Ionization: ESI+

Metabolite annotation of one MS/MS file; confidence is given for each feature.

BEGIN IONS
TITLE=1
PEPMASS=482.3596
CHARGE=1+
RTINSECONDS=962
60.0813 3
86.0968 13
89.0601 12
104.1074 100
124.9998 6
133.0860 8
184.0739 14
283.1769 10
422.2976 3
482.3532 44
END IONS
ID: [M+H]+ of LPC O-16:0, C24H52NO6P; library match, given at the level the spectrum supports.
Assigned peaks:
  60.0813 = C3H10N+
  86.0968 = C5H12N+
  104.1074 = C5H14NO+
  124.9998 = C2H6O4P+
  184.0739 = C5H15NO4P+

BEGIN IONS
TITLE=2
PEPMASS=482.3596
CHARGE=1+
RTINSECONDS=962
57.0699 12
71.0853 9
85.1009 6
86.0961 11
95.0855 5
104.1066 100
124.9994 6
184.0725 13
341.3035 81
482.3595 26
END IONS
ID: Tentative: LPC O-16:0 (C24H52NO6P, [M+H]+). (ether lysophosphatidylcholine).
Assigned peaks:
  57.0699 = C4H9+
  71.0853 = C5H11+
  85.1009 = C6H13+
  86.0961 = C5H12N+
  104.1066 = C5H14NO+
  124.9994 = C2H6O4P+
  184.0725 = C5H15NO4P+
  482.3595 = C24H53NO6P+ (precursor)

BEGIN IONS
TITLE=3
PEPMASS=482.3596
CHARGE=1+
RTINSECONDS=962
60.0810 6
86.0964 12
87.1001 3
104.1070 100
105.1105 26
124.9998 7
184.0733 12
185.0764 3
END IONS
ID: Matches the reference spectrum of LPC O-16:0: C24H52NO6P, ion [M+H]+. Compound class: ether lysophosphatidylcholine.
Assigned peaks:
  60.0810 = C3H10N+
  86.0964 = C5H12N+
  104.1070 = C5H14NO+
  124.9998 = C2H6O4P+
  184.0733 = C5H15NO4P+

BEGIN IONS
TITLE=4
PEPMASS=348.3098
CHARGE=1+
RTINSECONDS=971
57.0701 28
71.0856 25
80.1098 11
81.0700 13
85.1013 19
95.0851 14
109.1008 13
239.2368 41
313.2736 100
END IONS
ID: Tentative: MG 16:0 (C19H38O4, [M+NH4]+). The spectrum gives chain length, not branching or attachment site. Compound class: monoacylglycerol.
Assigned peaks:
  71.0856 = C5H11+
  81.0700 = C6H9+
  85.1013 = C6H13+
  95.0851 = C7H11+
  109.1008 = C8H13+
  239.2368 = C16H31O+
  313.2736 = C19H37O3+

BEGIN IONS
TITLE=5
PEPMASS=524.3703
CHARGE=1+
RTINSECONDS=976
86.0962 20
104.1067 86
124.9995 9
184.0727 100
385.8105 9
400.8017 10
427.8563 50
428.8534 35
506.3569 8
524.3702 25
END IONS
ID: lysophosphatidylcholine; LPC 18:0; C26H54NO7P; [M+H]+.
Assigned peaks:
  86.0962 = C5H12N+
  104.1067 = C5H14NO+
  124.9995 = C2H6O4P+
  184.0727 = C5H15NO4P+
  524.3702 = C26H55NO7P+ (precursor)

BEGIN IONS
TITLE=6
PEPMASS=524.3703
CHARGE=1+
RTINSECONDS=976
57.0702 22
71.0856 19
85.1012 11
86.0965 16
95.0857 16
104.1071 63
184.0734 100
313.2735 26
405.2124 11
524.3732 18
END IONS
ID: Level 3: LPC 18:0 | C26H54NO7P | [M+H]+.
Assigned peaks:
  57.0702 = C4H9+
  71.0856 = C5H11+
  85.1012 = C6H13+
  86.0965 = C5H12N+
  95.0857 = C7H11+
  104.1071 = C5H14NO+
  184.0734 = C5H15NO4P+
  313.2735 = C19H37O3+
  524.3732 = C26H55NO7P+ (precursor)

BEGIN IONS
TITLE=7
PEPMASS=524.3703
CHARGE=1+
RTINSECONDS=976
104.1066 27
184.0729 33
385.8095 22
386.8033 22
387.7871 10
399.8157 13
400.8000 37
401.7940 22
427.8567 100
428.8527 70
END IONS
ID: Fragments are those of a lysophosphatidylcholine. Mass fits LPC 18:0, C26H54NO7P, as [M+H]+.
Assigned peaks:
  104.1066 = C5H14NO+
  184.0729 = C5H15NO4P+

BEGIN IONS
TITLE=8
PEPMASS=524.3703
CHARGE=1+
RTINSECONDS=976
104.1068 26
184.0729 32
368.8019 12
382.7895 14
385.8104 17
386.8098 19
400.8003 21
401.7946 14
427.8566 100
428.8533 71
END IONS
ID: Level 3: LPC 18:0 | C26H54NO7P | [M+H]+.
Assigned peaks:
  104.1068 = C5H14NO+
  184.0729 = C5H15NO4P+
